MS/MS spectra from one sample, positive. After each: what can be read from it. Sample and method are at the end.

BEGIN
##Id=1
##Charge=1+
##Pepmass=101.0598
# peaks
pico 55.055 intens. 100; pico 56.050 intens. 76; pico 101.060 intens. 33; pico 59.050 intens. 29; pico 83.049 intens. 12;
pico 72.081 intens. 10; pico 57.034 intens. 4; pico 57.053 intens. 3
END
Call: Composition C5H9O2+; not identified further. Possibly formed in the source. tR 0.3 min.
Assigned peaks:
- 55.055: C4H7+ (CH2O2 lost)
- 59.050: C3H7O+ (C2H2O lost)
- 83.049: C5H7O+ (H2O lost)
- 101.060: C5H9O2+ precursor

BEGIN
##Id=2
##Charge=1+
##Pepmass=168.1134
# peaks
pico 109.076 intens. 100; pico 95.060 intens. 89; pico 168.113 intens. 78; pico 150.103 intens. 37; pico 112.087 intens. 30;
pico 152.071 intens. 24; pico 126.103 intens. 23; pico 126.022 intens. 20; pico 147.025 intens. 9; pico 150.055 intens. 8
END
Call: Likely formula C8H13N3O ([M+H]+, ion C8H14N3O+). Class: Azoles. tR 0.3 min.
Assigned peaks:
- 95.060: C5H7N2+ (C3H7NO lost)
- 109.076: C6H9N2+ (C2H5NO lost)
- 112.087: C5H10N3+ (C3H4O lost)
- 126.103: C6H12N3+ (C2H2O lost)
- 150.103: C8H12N3+ (H2O lost)
- 168.113: C8H14N3O+ precursor

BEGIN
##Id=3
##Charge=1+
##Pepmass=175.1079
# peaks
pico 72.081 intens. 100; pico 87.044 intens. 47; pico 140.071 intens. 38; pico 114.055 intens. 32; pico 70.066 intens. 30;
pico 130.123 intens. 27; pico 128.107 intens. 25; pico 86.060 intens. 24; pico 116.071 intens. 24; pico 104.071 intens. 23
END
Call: Likely formula C7H14N2O3 ([M+H]+, ion C7H15N2O3+). tR 0.3 min.
Assigned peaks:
- 70.066: C4H8N+ (C3H7NO3 lost)
- 72.081: C4H10N+ (C3H5NO3 lost)
- 86.060: C4H8NO+ (C3H7NO2 lost)
- 87.044: C4H7O2+ (C3H8N2O lost)
- 104.071: C4H10NO2+ (C3H5NO lost)
- 114.055: C5H8NO2+ (C2H7NO lost)
- 116.071: C5H10NO2+ (C2H5NO lost)
- 140.071: C7H10NO2+ (H2O + NH3 lost)

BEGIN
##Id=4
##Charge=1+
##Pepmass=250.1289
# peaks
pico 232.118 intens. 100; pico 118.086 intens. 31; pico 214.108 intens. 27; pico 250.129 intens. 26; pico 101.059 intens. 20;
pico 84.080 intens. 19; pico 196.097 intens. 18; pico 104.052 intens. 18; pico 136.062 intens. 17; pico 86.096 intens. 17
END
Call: Likely formula C10H19NO6 ([M+H]+, ion C10H20NO6+). tR 0.3 min.
Assigned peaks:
- 84.080: C5H10N+ (C5H10O6 lost)
- 86.096: C5H12N+ (C5H8O6 lost)
- 101.059: C5H9O2+ (C5H11NO4 lost)
- 118.086: C5H12NO2+ (C5H8O4 lost)
- 196.097: C10H14NO3+ (3 H2O lost)
- 214.108: C10H16NO4+ (2 H2O lost)
- 232.118: C10H18NO5+ (H2O lost)
- 250.129: C10H20NO6+ precursor
Candidates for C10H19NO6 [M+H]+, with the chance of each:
- CC(C)C(NCC1(O)OCC(O)C1O)C(=O)O (in silico), p=0.12
- CC(C)C(NCC(=O)C(O)C(O)CO)C(=O)O, p=0.08
- none of these, p=0.80

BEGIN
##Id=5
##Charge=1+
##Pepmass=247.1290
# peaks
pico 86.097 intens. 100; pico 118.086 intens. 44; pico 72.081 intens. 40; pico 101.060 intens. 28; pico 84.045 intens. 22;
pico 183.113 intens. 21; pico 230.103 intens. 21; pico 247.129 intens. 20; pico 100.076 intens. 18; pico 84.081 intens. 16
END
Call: Likely formula C10H18N2O5 ([M+H]+, ion C10H19N2O5+). Class: Carboxylic acids and derivatives. tR 0.3 min.
Assigned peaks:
- 72.081: C4H10N+ (C6H9NO5 lost)
- 84.045: C4H6NO+ (C6H13NO4 lost)
- 84.081: C5H10N+ (C5H9NO5 lost)
- 86.097: C5H12N+ (C5H7NO5 lost)
- 100.076: C5H10NO+ (C5H9NO4 lost)
- 101.060: C5H9O2+ (C5H10N2O3 lost)
- 118.086: C5H12NO2+ (C5H7NO3 lost)
- 183.113: C9H15N2O2+ (CH2O2 + H2O lost)
- 230.103: C10H16NO5+ (NH3 lost)
- 247.129: C10H19N2O5+ precursor
Candidates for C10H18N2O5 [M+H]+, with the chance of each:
- 2-(5-aminopentanoylamino)pentanedioic acid, NCCCCC(=O)NC(CCC(=O)O)C(=O)O, p=0.16
- gamma-glutamylvaline, CC(C)C(NC(=O)CCC(N)C(=O)O)C(=O)O, p=0.08
- none of these, p=0.76

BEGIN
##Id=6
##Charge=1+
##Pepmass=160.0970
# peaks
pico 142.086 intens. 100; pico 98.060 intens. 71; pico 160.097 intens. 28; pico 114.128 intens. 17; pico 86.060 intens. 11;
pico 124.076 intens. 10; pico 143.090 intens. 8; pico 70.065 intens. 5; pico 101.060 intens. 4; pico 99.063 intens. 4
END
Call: Composition C7H14NO3+; not identified further. Class: Pyrrolidines. tR 0.4 min.
Assigned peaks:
- 70.065: C4H8N+ (C3H6O3 lost)
- 86.060: C4H8NO+ (C3H6O2 lost)
- 98.060: C5H8NO+ (C2H6O2 lost)
- 101.060: C5H9O2+ (C2H5NO lost)
- 124.076: C7H10NO+ (2 H2O lost)
- 142.086: C7H12NO2+ (H2O lost)
- 160.097: C7H14NO3+ precursor

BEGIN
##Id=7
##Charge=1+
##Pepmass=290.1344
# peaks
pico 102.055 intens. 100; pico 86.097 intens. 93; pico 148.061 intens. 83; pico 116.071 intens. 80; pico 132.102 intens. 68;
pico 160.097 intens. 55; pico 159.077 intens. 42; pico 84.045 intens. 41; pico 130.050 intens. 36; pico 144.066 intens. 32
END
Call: Likely formula C11H19N3O6 ([M+H]+, ion C11H20N3O6+). tR 0.4 min.
Assigned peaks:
- 84.045: C4H6NO+
- 86.097: C5H12N+
- 102.055: C4H8NO2+ (C7H12N2O4 lost)
- 116.071: C5H10NO2+ (C6H10N2O4 lost)
- 130.050: C5H8NO3+ (C6H12N2O3 lost)
- 132.102: C6H14NO2+ (C5H6N2O4 lost)
- 144.066: C6H10NO3+ (C5H10N2O3 lost)
- 148.061: C5H10NO4+ (C6H10N2O2 lost)
- 159.077: C6H11N2O3+ (C5H9NO3 lost)
- 160.097: C7H14NO3+ (C4H6N2O3 lost)

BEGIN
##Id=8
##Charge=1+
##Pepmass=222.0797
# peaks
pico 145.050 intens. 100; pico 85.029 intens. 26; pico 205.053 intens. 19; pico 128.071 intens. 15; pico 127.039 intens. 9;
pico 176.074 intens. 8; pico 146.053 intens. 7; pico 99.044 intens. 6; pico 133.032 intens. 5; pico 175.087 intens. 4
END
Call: Ion formula probably C8H16NO4S+. tR 0.4 min.
Assigned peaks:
- 85.029: C4H5O2+ (C4H11NO2S lost)
- 99.044: C5H7O2+ (C3H9NO2S lost)
- 127.039: C6H7O3+ (C2H9NOS lost)
- 128.071: C6H10NO2+ (C2H6O2S lost)
- 133.032: C5H9O2S+ (C3H7NO2 lost)
- 145.050: C6H9O4+ (C2H7NS lost)
- 176.074: C7H14NO2S+ (CH2O2 lost)
- 205.053: C8H13O4S+ (NH3 lost)

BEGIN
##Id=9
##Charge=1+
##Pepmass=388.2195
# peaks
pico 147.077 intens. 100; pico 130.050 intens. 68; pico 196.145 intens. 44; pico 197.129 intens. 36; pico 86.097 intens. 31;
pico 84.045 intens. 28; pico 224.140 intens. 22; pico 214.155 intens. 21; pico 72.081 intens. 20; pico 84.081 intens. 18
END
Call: Likely formula C16H29N5O6 ([M+H]+, ion C16H30N5O6+). Class: Polypeptides. tR 0.4 min.
Assigned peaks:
- 72.081: C4H10N+
- 84.045: C4H6NO+
- 84.081: C5H10N+
- 86.097: C5H12N+
- 130.050: C5H8NO3+
- 147.077: C5H11N2O3+
- 196.145: C10H18N3O+ (C6H12N2O5 lost)
- 197.129: C10H17N2O2+ (C6H13N3O4 lost)
- 214.155: C10H20N3O2+ (C6H10N2O4 lost)
- 224.140: C11H18N3O2+ (C5H12N2O4 lost)
Candidates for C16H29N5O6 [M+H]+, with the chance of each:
- Gln-Leu-Gln, CC(C)CC(NC(=O)C(N)CCC(N)=O)C(=O)NC(CCC(N)=O)C(=O)O, p=0.43
- Gln-Ile-Gln, CCC(C)C(NC(=O)C(N)CCC(N)=O)C(=O)NC(CCC(N)=O)C(=O)O, p=0.06
- none of these, p=0.51

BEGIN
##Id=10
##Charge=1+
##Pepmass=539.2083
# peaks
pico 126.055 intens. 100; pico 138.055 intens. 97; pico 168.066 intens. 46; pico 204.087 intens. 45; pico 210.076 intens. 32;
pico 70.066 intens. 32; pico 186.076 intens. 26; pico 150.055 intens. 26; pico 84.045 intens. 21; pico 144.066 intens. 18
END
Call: C21H34N2O14, [M+H]+: (NAG)(DAM)-None or an isomer (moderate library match). CC(=O)NC1C(OC2C(COC(C)=O)OC(O)C(NC(C)=O)C2OC(C)C(=O)O)OC(CO)C(O)C1O. (Organooxygen compounds). tR 0.5 min.
Assigned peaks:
- 84.045: C4H6NO+
- 126.055: C6H8NO2+
- 138.055: C7H8NO2+
- 144.066: C6H10NO3+
- 150.055: C8H8NO2+
- 168.066: C8H10NO3+
- 186.076: C8H12NO4+
- 204.087: C8H14NO5+
- 210.076: C10H12NO4+

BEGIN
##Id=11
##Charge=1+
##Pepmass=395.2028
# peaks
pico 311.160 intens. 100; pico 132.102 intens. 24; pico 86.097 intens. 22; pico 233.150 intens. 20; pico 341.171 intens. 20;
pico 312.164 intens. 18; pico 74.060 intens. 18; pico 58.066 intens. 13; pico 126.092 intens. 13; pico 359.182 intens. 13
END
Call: Likely formula C16H30N2O9 ([M+H]+, ion C16H31N2O9+). Class: Carboxylic acids and derivatives. tR 0.5 min.
Assigned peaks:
- 58.066: C3H8N+
- 74.060: C3H8NO+
- 86.097: C5H12N+
- 126.092: C7H12NO+
- 132.102: C6H14NO2+
- 233.150: C10H21N2O4+ (C6H10O5 lost)
- 311.160: C15H23N2O5+ (CH8O4 lost)
- 341.171: C16H25N2O6+ (3 H2O lost)
- 359.182: C16H27N2O7+ (2 H2O lost)

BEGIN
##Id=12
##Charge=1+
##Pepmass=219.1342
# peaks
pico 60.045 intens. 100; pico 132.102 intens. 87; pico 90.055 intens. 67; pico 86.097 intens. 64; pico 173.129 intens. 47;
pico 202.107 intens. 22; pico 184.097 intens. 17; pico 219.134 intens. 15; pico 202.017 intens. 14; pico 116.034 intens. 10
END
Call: Level 3: C9H18N2O4 | [M+H]+ | Serylleucine or isomer | CC(C)CC(NC(=O)C(N)CO)C(=O)O. Class: Organic acids and derivatives / Carboxylic acids and derivatives. tR 0.5 min.
Assigned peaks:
- 60.045: C2H6NO+ (C7H13NO3 lost)
- 86.097: C5H12N+ (C4H7NO4 lost)
- 90.055: C3H8NO2+ (C6H11NO2 lost)
- 132.102: C6H14NO2+ (C3H5NO2 lost)
- 173.129: C8H17N2O2+ (CH2O2 lost)
- 184.097: C9H14NO3+ (H2O + NH3 lost)
- 202.107: C9H16NO4+ (NH3 lost)
- 219.134: C9H19N2O4+ precursor

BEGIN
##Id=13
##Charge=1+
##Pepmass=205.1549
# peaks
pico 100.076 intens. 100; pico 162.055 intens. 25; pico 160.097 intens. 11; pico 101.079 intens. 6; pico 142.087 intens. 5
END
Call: Composition C9H21N2O3+; not identified further. tR 0.6 min.
Assigned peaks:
- 100.076: C5H10NO+ (C4H11NO2 lost)
- 142.087: C7H12NO2+ (C2H9NO lost)
- 160.097: C7H14NO3+ (C2H7N lost)

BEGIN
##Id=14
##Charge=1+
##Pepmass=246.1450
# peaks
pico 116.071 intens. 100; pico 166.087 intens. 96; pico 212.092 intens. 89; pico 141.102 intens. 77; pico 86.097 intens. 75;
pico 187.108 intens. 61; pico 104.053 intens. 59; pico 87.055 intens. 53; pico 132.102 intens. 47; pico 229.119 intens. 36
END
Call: Level 3: related to the [M+H]+ ion of aspartylleucine, CC(C)CC(NC(=O)C(N)CC(=O)O)C(=O)O, with +HN -O (-0.9840 Da). 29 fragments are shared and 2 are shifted. Likely C10H19N3O4, observed as [M+H]+. The link is tentative. tR 0.6 min.
Assigned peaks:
- 86.097: C5H12N+ (C5H8N2O4 lost)
- 87.055: C3H7N2O+ (C7H13NO3 lost)
- 116.071: C5H10NO2+ (C5H10N2O2 lost)
- 132.102: C6H14NO2+ (C4H6N2O2 lost)
- 141.102: C7H13N2O+ (C3H7NO3 lost)
- 166.087: C9H12NO2+ (CH8N2O2 lost)
- 187.108: C8H15N2O3+ (C2H5NO lost)
- 229.119: C10H17N2O4+ (NH3 lost)

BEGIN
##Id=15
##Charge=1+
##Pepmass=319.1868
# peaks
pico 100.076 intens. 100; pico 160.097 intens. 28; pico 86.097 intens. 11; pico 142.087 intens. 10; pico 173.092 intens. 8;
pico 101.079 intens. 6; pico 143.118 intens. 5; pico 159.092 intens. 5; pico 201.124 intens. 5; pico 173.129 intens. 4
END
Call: Composition C14H27N2O6+; not identified further. tR 0.6 min.
Assigned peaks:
- 86.097: C5H12N+
- 100.076: C5H10NO+
- 142.087: C7H12NO2+ (C7H15NO4 lost)
- 143.118: C7H15N2O+ (C7H12O5 lost)
- 159.092: C10H11N2+ (C4H16O6 lost)
- 160.097: C7H14NO3+ (C7H13NO3 lost)
- 173.092: C7H13N2O3+ (C7H14O3 lost)
- 173.129: C8H17N2O2+ (C6H10O4 lost)
- 201.124: C9H17N2O3+ (C5H10O3 lost)
Candidates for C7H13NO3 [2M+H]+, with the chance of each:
- C2:0 N-Acyl 5-aminovaleric acid, CC(=O)NCCCCC(=O)O, p=0.08
- N-acetylnorvaline, CCCC(NC(C)=O)C(=O)O, p=0.04
- 3-morpholin-4-ylpropanoic acid, O=C(O)CCN1CCOCC1, p=0.04
- none of these, p=0.84

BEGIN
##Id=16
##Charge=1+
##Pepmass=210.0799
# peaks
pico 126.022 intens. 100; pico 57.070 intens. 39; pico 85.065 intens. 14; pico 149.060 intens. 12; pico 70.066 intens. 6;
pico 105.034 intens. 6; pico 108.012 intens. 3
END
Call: Likely formula C7H15NO4S ([M+H]+, ion C7H16NO4S+). Class: Fatty Acyls. tR 0.6 min.
Assigned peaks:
- 57.070: C4H9+ (C3H7NO4S lost)
- 70.066: C4H8N+ (C3H8O4S lost)
- 85.065: C5H9O+ (C2H7NO3S lost)
- 105.034: C7H5O+ (H11NO3S lost)
- 126.022: C2H8NO3S+ (C5H8O lost)

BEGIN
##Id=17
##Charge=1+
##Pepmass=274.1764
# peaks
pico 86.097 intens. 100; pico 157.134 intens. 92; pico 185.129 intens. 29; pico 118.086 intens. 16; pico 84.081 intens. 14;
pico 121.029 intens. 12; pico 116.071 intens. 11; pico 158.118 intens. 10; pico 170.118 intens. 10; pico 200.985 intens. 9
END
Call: Likely formula C12H23N3O4 ([M+H]+, ion C12H24N3O4+). tR 0.6 min.
Assigned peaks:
- 84.081: C5H10N+ (C7H14N2O4 lost)
- 86.097: C5H12N+ (C7H12N2O4 lost)
- 116.071: C5H10NO2+ (C7H14N2O2 lost)
- 118.086: C5H12NO2+ (C7H12N2O2 lost)
- 121.029: C7H5O2+ (C5H19N3O2 lost)
- 157.134: C8H17N2O+ (C4H7NO3 lost)
- 158.118: C8H16NO2+ (C4H8N2O2 lost)
- 170.118: C9H16NO2+ (C3H8N2O2 lost)
- 185.129: C9H17N2O2+ (C3H7NO2 lost)
Candidates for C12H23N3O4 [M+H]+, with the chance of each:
- Ala-Leu-Ala, CC(C)CC(NC(=O)C(C)N)C(=O)NC(C)C(=O)O, p=0.17
- Ala-Ile-Ala, CCC(C)C(NC(=O)C(C)N)C(=O)NC(C)C(=O)O, p=0.10
- Ala-Ala-Ile, CCC(C)C(NC(=O)C(C)NC(=O)C(C)N)C(=O)O, p=0.07
- Leu-Ala-Ala, CC(C)CC(N)C(=O)NC(C)C(=O)NC(C)C(=O)O, p=0.04
- none of these, p=0.62

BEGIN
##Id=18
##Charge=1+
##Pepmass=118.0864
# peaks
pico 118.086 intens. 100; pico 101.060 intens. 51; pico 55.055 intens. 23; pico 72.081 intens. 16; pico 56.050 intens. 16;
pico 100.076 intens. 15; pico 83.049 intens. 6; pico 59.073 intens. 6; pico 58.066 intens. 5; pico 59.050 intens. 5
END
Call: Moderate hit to 5-aminopentanoate, NCCCCC(=O)O; C5H11NO2 as [M+H]+. The formula is firmer than the structure. Could also be 3-Amino-2,2-dimethylpropanoic acid (CC(C)(CN)C(=O)O). Belongs to Carboxylic acids and derivatives. Co-elutes with scan 17, which gives this ion as a fragment: possibly formed in the source. tR 0.6 min.
Assigned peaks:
- 55.055: C4H7+ (CH5NO2 lost)
- 56.050: C3H6N+ (C2H6O2 lost)
- 58.066: C3H8N+ (C2H4O2 lost)
- 59.050: C3H7O+ (C2H5NO lost)
- 72.081: C4H10N+ (CH2O2 lost)
- 83.049: C5H7O+ (H2O + NH3 lost)
- 100.076: C5H10NO+ (H2O lost)
- 101.060: C5H9O2+ (NH3 lost)
- 118.086: C5H12NO2+ precursor

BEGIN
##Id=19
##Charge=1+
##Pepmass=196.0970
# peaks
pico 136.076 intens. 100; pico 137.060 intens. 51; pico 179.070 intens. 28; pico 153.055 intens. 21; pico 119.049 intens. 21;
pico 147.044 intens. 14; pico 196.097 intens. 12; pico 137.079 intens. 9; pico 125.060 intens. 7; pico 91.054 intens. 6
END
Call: Tentative: Tyrosine methyl ester (C10H13NO3, [M+H]+), COC(=O)C(N)Cc1ccc(O)cc1, or a close isomer. Belongs to Organic acids and derivatives / Carboxylic acids and derivatives. tR 0.7 min.
Assigned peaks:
- 91.054: C7H7+ (C3H7NO3 lost)
- 119.049: C8H7O+ (C2H7NO2 lost)
- 136.076: C8H10NO+ (C2H4O2 lost)
- 137.060: C8H9O2+ (C2H5NO lost)
- 147.044: C9H7O2+ (CH7NO lost)
- 179.070: C10H11O3+ (NH3 lost)
- 196.097: C10H14NO3+ precursor

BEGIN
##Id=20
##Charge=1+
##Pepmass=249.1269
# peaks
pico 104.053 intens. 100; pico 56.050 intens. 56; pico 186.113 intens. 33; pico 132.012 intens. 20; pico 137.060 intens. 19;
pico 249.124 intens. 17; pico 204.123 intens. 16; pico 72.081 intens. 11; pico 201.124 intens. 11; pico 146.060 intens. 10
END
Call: Level 3: C10H20N2O3S | [M+H]+ | met-val or isomer | CC(C)C(NC(=O)C(N)CCSC)C(=O)O. Belongs to Organic acids and derivatives > Carboxylic acids and derivatives. tR 0.7 min.
Assigned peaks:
- 56.050: C3H6N+ (C7H15NO3S lost)
- 72.081: C4H10N+ (C6H11NO3S lost)
- 104.053: C4H10NS+ (C6H11NO3 lost)
- 201.124: C9H17N2O3+ (CH4S lost)
- 249.124: C10H21N2O3S+ precursor

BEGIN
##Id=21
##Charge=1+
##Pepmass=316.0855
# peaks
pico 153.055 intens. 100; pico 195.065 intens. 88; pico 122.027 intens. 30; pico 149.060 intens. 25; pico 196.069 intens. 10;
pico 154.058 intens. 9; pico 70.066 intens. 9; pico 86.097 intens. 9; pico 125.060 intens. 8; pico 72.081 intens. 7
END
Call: Likely formula C13H17NO6S ([M+H]+, ion C13H18NO6S+). Class: Carboxylic acids and derivatives. tR 0.7 min.
Assigned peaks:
- 70.066: C4H8N+
- 72.081: C4H10N+
- 86.097: C5H12N+
- 122.027: C3H8NO2S+ (C10H10O4 lost)
- 125.060: C7H9O2+ (C6H9NO4S lost)
- 149.060: C9H9O2+ (C4H9NO4S lost)
- 153.055: C8H9O3+ (C5H9NO3S lost)
- 195.065: C10H11O4+ (C3H7NO2S lost)
Candidates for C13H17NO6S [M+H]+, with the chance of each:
- COc1cc(C(CC(=O)O)SCC(N)C(=O)O)ccc1O (in silico), p=0.13
- none of these, p=0.87

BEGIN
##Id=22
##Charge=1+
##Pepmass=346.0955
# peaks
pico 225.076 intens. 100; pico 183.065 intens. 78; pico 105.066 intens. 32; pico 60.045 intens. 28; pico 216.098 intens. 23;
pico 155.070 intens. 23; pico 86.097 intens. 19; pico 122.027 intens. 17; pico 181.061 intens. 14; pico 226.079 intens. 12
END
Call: Likely formula C14H19NO7S ([M+H]+, ion C14H20NO7S+). tR 0.7 min.
Assigned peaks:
- 60.045: C2H6NO+
- 86.097: C5H12N+
- 122.027: C3H8NO2S+
- 155.070: C8H11O3+ (C6H9NO4S lost)
- 183.065: C9H11O4+ (C5H9NO3S lost)
- 225.076: C11H13O5+ (C3H7NO2S lost)
Candidates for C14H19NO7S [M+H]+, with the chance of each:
- COc1cc(C(CC(=O)O)SCC(N)C(=O)O)cc(OC)c1O (in silico), p=0.19
- none of these, p=0.81

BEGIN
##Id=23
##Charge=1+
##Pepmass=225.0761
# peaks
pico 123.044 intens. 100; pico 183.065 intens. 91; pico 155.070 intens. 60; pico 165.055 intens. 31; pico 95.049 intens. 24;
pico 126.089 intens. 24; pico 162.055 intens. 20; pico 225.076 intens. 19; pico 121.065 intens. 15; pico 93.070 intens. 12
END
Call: Composition C11H13O5+; not identified further. Co-elutes with scan 22, which gives this ion as a fragment: possibly formed in the source. tR 0.7 min.
Assigned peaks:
- 93.070: C7H9+ (C4H4O5 lost)
- 95.049: C6H7O+ (C5H6O4 lost)
- 121.065: C8H9O+ (C3H4O4 lost)
- 123.044: C7H7O2+ (C4H6O3 lost)
- 155.070: C8H11O3+ (C3H2O2 lost)
- 165.055: C9H9O3+ (C2H4O2 lost)
- 183.065: C9H11O4+ (C2H2O lost)
- 225.076: C11H13O5+ precursor

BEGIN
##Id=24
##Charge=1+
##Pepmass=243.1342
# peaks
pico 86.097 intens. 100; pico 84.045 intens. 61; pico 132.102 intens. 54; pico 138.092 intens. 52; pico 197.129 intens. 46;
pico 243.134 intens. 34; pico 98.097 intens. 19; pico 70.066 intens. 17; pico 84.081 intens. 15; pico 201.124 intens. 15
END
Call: Composition C11H19N2O4+; not identified further. Class: Carboxylic acids and derivatives. tR 0.7 min.
Assigned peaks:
- 70.066: C4H8N+ (C7H11NO4 lost)
- 84.045: C4H6NO+ (C7H13NO3 lost)
- 84.081: C5H10N+ (C6H9NO4 lost)
- 86.097: C5H12N+ (C6H7NO4 lost)
- 98.097: C6H12N+ (C5H7NO4 lost)
- 132.102: C6H14NO2+ (C5H5NO2 lost)
- 138.092: C8H12NO+ (C3H7NO3 lost)
- 197.129: C10H17N2O2+ (CH2O2 lost)
- 201.124: C9H17N2O3+ (C2H2O lost)
- 243.134: C11H19N2O4+ precursor

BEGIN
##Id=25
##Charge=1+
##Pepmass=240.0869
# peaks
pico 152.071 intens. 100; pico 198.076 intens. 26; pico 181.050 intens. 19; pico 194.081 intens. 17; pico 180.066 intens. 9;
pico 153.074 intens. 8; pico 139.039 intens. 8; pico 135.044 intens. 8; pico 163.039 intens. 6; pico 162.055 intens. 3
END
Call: [M+H]+, C11H13NO5, CC(=O)NC(Cc1ccc(O)c(O)c1)C(=O)O, N-Acetyl-3-hydroxy-L-tyrosine [level 2]. Class: Carboxylic acids and derivatives. tR 0.7 min.
Assigned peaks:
- 135.044: C8H7O2+ (C3H7NO3 lost)
- 139.039: C7H7O3+ (C4H7NO2 lost)
- 152.071: C8H10NO2+ (C3H4O3 lost)
- 162.055: C9H8NO2+ (C2H6O3 lost)
- 163.039: C9H7O3+ (C2H7NO2 lost)
- 180.066: C9H10NO3+ (C2H4O2 lost)
- 181.050: C9H9O4+ (C2H5NO lost)
- 194.081: C10H12NO3+ (CH2O2 lost)
- 198.076: C9H12NO4+ (C2H2O lost)

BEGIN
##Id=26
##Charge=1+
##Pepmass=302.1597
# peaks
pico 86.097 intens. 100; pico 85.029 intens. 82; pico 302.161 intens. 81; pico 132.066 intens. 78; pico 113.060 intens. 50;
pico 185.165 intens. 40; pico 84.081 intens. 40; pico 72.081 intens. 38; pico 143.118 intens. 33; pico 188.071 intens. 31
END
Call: acylcarnitine; CAR 7:2;O2; C14H23NO6; [M+H]+. tR 0.7 min.
Assigned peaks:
- 72.081: C4H10N+
- 84.081: C5H10N+
- 85.029: C4H5O2+
- 86.097: C5H12N+
- 113.060: C6H9O2+ (C8H15NO4 lost)
- 132.066: C5H10NO3+ (C9H14O3 lost)
- 188.071: C11H10NO2+ (C3H14O4 lost)
- 302.161: C14H24NO6+ precursor

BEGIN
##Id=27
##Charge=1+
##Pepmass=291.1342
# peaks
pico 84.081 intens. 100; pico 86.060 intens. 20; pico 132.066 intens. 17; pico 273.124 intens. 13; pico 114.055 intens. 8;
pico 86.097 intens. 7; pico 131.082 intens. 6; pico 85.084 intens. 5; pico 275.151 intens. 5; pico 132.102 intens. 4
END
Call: Composition C15H19N2O4+; not identified further. tR 0.7 min.
Assigned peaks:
- 84.081: C5H10N+
- 86.060: C4H8NO+
- 86.097: C5H12N+
- 114.055: C5H8NO2+ (C10H11NO2 lost)
- 131.082: C5H11N2O2+ (C10H8O2 lost)
- 132.066: C5H10NO3+ (C10H9NO lost)
- 132.102: C6H14NO2+ (C9H5NO2 lost)
- 273.124: C15H17N2O3+ (H2O lost)

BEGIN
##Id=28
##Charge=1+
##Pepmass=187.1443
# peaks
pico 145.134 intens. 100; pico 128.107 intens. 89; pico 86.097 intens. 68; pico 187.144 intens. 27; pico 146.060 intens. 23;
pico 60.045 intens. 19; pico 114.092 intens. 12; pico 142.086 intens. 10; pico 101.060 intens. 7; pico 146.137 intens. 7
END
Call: Composition C9H19N2O2+; not identified further. Class: Carboxylic acids and derivatives. tR 0.7 min.
Assigned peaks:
- 60.045: C2H6NO+ (C7H13NO lost)
- 86.097: C5H12N+ (C4H7NO2 lost)
- 101.060: C5H9O2+ (C4H10N2 lost)
- 114.092: C6H12NO+ (C3H7NO lost)
- 128.107: C7H14NO+ (C2H5NO lost)
- 142.086: C7H12NO2+ (C2H7N lost)
- 145.134: C7H17N2O+ (C2H2O lost)
- 187.144: C9H19N2O2+ precursor

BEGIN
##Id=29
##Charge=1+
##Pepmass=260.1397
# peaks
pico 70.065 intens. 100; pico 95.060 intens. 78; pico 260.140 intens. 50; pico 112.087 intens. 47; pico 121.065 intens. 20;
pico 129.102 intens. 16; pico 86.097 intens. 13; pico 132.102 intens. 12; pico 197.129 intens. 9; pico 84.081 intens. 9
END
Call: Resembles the [M+H]+ spectrum of FA 9:4 amide of histamine (m/z 244.1444); the precursor differs by +O. (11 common, 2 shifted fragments) That gives C14H17N3O2 ([M+H]+). Treat the relationship as a lead only. tR 0.7 min.
Assigned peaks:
- 70.065: C4H8N+ (C10H10N2O2 lost)
- 84.081: C5H10N+ (C9H8N2O2 lost)
- 86.097: C5H12N+ (C9H6N2O2 lost)
- 95.060: C5H7N2+ (C9H11NO2 lost)
- 112.087: C5H10N3+ (C9H8O2 lost)
- 121.065: C8H9O+ (C6H9N3O lost)
- 132.102: C6H14NO2+ (C8H4N2 lost)
- 260.140: C14H18N3O2+ precursor

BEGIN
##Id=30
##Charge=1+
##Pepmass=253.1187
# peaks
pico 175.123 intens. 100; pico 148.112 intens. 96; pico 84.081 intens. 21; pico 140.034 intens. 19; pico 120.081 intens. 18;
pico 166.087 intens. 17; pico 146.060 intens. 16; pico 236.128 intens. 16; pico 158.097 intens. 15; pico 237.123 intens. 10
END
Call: Ion formula probably C12H17N2O4+. tR 0.8 min.
Assigned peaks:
- 84.081: C5H10N+ (C7H7NO4 lost)
- 120.081: C8H10N+ (C4H7NO4 lost)
- 140.034: C6H6NO3+ (C6H11NO lost)
- 146.060: C9H8NO+ (C3H9NO3 lost)
- 148.112: C10H14N+ (C2H3NO4 lost)
- 158.097: C11H12N+ (CH5NO4 lost)
- 166.087: C9H12NO2+ (C3H5NO2 lost)
- 175.123: C11H15N2+ (CH2O4 lost)

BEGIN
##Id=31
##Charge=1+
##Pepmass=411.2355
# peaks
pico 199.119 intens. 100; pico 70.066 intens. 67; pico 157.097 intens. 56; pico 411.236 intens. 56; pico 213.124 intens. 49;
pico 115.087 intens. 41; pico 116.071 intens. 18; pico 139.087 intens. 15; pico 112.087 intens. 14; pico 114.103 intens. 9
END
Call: Likely formula C18H30N6O5 ([M+H]+, ion C18H31N6O5+). Class: Polypeptides. tR 0.8 min.
Assigned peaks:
- 70.066: C4H8N+
- 112.087: C5H10N3+
- 114.103: C5H12N3+
- 115.087: C5H11N2O+
- 116.071: C5H10NO2+
- 139.087: C7H11N2O+
- 157.097: C7H13N2O2+
- 199.119: C8H15N4O2+
- 213.124: C10H17N2O3+ (C8H14N4O2 lost)
- 411.236: C18H31N6O5+ precursor
Candidates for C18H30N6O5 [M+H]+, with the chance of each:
- CC(=O)NC(CCCNC(=N)N)C(=O)N1CCCC1C(=O)N1CCCC1C(=O)O (in silico), p=0.16
- none of these, p=0.84

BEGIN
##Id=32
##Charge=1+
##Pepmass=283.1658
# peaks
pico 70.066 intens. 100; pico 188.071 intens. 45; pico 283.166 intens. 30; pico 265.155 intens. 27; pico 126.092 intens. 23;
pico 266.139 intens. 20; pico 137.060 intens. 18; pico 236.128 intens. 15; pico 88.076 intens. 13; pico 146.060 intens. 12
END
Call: Likely formula C14H22N2O4 ([M+H]+, ion C14H23N2O4+). tR 0.8 min.
Assigned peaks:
- 70.066: C4H8N+
- 88.076: C4H10NO+ (C10H13NO3 lost)
- 126.092: C7H12NO+ (C7H11NO3 lost)
- 137.060: C8H9O2+ (C6H14N2O2 lost)
- 146.060: C9H8NO+ (C5H15NO3 lost)
- 188.071: C11H10NO2+ (C3H13NO2 lost)
- 236.128: C13H18NO3+ (CH5NO lost)
- 265.155: C14H21N2O3+ (H2O lost)
- 266.139: C14H20NO4+ (NH3 lost)
- 283.166: C14H23N2O4+ precursor
Candidates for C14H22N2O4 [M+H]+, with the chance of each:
- COc1cc(CCC(=O)NCC(O)CCN)ccc1O (in silico), p=0.20
- none of these, p=0.80

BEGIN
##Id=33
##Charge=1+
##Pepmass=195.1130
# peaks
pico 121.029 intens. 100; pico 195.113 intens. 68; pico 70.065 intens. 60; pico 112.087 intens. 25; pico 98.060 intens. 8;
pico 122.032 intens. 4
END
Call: Composition C10H15N2O2+; not identified further. tR 0.8 min.
Assigned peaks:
- 70.065: C4H8N+ (C6H7NO2 lost)
- 98.060: C5H8NO+ (C5H7NO lost)
- 121.029: C7H5O2+ (C3H10N2 lost)
- 195.113: C10H15N2O2+ precursor

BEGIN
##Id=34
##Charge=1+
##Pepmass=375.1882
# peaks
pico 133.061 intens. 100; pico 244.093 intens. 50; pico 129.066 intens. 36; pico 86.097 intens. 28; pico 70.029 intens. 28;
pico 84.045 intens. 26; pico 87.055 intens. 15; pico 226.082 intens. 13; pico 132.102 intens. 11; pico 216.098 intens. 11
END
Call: Likely formula C15H26N4O7 ([M+H]+, ion C15H27N4O7+). tR 0.8 min.
Assigned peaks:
- 70.029: C3H4NO+
- 84.045: C4H6NO+
- 86.097: C5H12N+
- 87.055: C3H7N2O+
- 129.066: C5H9N2O2+
- 132.102: C6H14NO2+
- 133.061: C4H9N2O3+
- 216.098: C8H14N3O4+ (C7H13NO3 lost)
- 226.082: C9H12N3O4+ (C6H15NO3 lost)
- 244.093: C9H14N3O5+ (C6H13NO2 lost)

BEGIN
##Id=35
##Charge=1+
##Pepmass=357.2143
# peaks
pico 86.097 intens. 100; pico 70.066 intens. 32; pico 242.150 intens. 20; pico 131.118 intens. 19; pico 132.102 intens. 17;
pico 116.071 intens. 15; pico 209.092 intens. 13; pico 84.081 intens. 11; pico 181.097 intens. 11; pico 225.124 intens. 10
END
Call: Likely formula C16H28N4O5 ([M+H]+, ion C16H29N4O5+). tR 0.8 min.
Assigned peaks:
- 70.066: C4H8N+
- 84.081: C5H10N+
- 86.097: C5H12N+
- 116.071: C5H10NO2+
- 131.118: C6H15N2O+
- 132.102: C6H14NO2+
- 181.097: C9H13N2O2+ (C7H16N2O3 lost)
- 209.092: C10H13N2O3+ (C6H16N2O2 lost)
- 225.124: C11H17N2O3+ (C5H12N2O2 lost)
- 242.150: C11H20N3O3+ (C5H9NO2 lost)
Candidates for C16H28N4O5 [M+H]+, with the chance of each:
- Gln-Pro-Leu, CC(C)CC(NC(=O)C1CCCN1C(=O)C(N)CCC(N)=O)C(=O)O, p=0.26
- Gln-Pro-Ile, CCC(C)C(NC(=O)C1CCCN1C(=O)C(N)CCC(N)=O)C(=O)O, p=0.15
- none of these, p=0.59

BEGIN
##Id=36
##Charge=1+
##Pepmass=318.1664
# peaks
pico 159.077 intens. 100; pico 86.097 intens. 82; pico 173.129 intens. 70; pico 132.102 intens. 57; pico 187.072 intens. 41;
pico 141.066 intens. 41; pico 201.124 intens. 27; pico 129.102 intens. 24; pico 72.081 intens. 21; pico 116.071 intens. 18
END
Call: Likely formula C13H23N3O6 ([M+H]+, ion C13H24N3O6+). tR 0.9 min.
Assigned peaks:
- 72.081: C4H10N+
- 86.097: C5H12N+
- 116.071: C5H10NO2+
- 129.102: C6H13N2O+ (C7H11NO5 lost)
- 132.102: C6H14NO2+ (C7H10N2O4 lost)
- 141.066: C6H9N2O2+ (C7H15NO4 lost)
- 159.077: C6H11N2O3+ (C7H13NO3 lost)
- 173.129: C8H17N2O2+ (C5H7NO4 lost)
- 187.072: C7H11N2O4+ (C6H13NO2 lost)
- 201.124: C9H17N2O3+ (C4H7NO3 lost)

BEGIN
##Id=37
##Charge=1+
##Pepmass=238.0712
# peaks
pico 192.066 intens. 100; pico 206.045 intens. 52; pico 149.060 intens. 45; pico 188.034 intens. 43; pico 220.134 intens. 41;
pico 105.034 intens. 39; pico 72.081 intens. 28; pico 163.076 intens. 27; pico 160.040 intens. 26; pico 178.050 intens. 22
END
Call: Likely formula C11H11NO5 ([M+H]+, ion C11H12NO5+). tR 0.9 min.
Assigned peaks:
- 105.034: C7H5O+ (C4H7NO4 lost)
- 149.060: C9H9O2+ (C2H3NO3 lost)
- 160.040: C9H6NO2+ (C2H6O3 lost)
- 163.076: C10H11O2+ (CHNO3 lost)
- 178.050: C9H8NO3+ (C2H4O2 lost)
- 188.034: C10H6NO3+ (CH6O2 lost)
- 192.066: C10H10NO3+ (CH2O2 lost)
- 206.045: C10H8NO4+ (CH4O lost)

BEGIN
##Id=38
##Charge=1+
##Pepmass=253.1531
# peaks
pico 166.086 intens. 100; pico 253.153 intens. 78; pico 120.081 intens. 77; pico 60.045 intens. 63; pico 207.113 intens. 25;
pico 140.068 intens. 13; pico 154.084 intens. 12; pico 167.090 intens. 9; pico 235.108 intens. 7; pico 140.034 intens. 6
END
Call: Likely formula C11H22N2O3 ([M+Na]+, ion C11H22N2NaO3+). Class: Carboxylic acids and derivatives. tR 0.9 min.
Assigned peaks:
- 60.045: C2H6NO+ (C9H16NNaO2 lost)
- 120.081: C8H10N+ (C3H12NNaO3 lost)
- 140.068: C5H11NNaO2+ (C6H11NO lost)
- 154.084: C6H13NNaO2+ (C5H9NO lost)
- 166.086: C9H12NO2+ (C2H10NNaO lost)
- 253.153: C11H22N2NaO3+ precursor
Candidates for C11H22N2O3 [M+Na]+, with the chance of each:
- ValylIsoleucine, CCC(C)C(NC(=O)C(N)C(C)C)C(=O)O, p=0.05
- Valylleucine, CC(C)CC(NC(=O)C(N)C(C)C)C(=O)O, p=0.04
- H-Ile-Val-OH, CCC(C)C(N)C(=O)NC(C(=O)O)C(C)C, p=0.03
- Leucylvaline, CC(C)CC(N)C(=O)NC(C(=O)O)C(C)C, p=0.03
- none of these, p=0.85

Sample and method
Organism: Mus musculus
MS platform: Q Exactive
Preparation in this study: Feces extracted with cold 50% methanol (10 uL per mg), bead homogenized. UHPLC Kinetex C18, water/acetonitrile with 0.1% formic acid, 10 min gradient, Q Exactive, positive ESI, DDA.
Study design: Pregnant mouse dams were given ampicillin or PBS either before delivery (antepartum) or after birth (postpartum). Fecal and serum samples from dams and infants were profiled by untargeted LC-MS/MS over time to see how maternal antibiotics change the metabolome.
Material: feces
Method: C18 positive mode DDA Q Exactive
Title: Maternal Infant Mouse Antibiotics
